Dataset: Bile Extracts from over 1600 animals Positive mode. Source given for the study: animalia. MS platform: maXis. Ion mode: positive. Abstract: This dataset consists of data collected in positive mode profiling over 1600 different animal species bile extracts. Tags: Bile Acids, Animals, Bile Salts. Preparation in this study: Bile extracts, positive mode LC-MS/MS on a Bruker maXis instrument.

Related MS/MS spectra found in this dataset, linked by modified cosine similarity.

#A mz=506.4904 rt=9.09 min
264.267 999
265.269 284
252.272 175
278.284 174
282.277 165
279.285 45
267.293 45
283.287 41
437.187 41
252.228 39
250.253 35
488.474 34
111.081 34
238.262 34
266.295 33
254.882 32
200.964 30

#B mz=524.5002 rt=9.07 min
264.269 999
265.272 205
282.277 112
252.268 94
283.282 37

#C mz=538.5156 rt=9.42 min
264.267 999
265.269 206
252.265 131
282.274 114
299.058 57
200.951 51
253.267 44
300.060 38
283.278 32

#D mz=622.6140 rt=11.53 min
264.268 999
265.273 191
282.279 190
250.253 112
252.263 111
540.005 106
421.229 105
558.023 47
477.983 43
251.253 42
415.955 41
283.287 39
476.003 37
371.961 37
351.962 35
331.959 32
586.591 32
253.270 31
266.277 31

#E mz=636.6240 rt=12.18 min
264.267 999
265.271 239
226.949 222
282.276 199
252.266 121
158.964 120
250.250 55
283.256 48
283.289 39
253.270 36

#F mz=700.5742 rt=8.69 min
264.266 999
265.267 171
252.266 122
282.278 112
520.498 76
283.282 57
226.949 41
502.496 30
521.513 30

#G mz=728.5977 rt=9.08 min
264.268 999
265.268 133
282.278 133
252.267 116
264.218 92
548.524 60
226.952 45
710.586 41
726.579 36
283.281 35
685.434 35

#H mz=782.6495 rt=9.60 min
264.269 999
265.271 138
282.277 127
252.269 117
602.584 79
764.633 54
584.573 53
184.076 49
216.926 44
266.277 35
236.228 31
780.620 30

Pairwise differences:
F vs B: delta m/z 176.074, +C7H12O5
C vs B: delta m/z 14.015, +CH2
B vs A: delta m/z 18.010, +H2O
E vs B: delta m/z 112.124, +C8H16
G vs B: delta m/z 204.097, +C9H16O5
H vs B: delta m/z 258.149, +C13H22O5
D vs B: delta m/z 98.114, +C7H14

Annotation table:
B: ceramide; Cer 18:1;O2/15:0; C33H65NO3; [M+H]+.
F: C40H77NO8, [M+H]+: HexCer 18:1;O2/16:0 or an isomer (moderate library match). Double-bond positions are not determined. Belongs to hexosylceramide.
C: C34H67NO3, seen as [M+H]+: Cer 18:1;O2/16:0. Compound class: ceramide.
A: [M+H-H2O]+ of Cer 18:1;O2/15:0, C33H65NO3 (rule-based lipid annotation).
E: Head-group and chain ions give ceramide: Cer 18:1;O2/23:0, C41H81NO3, [M+H]+.
G: HexCer 18:1;O2/18:0, C42H81NO8, [M+H]+; hexosylceramide by its class-specific fragments.
H: Head-group and chain ions give hexosylceramide: HexCer 18:1;O2/22:1, C46H87NO8, [M+H]+. Double-bond positions are not determined.
D: Lipid: Cer 18:1;O2/22:0 (C40H79NO3, [M+H]+).
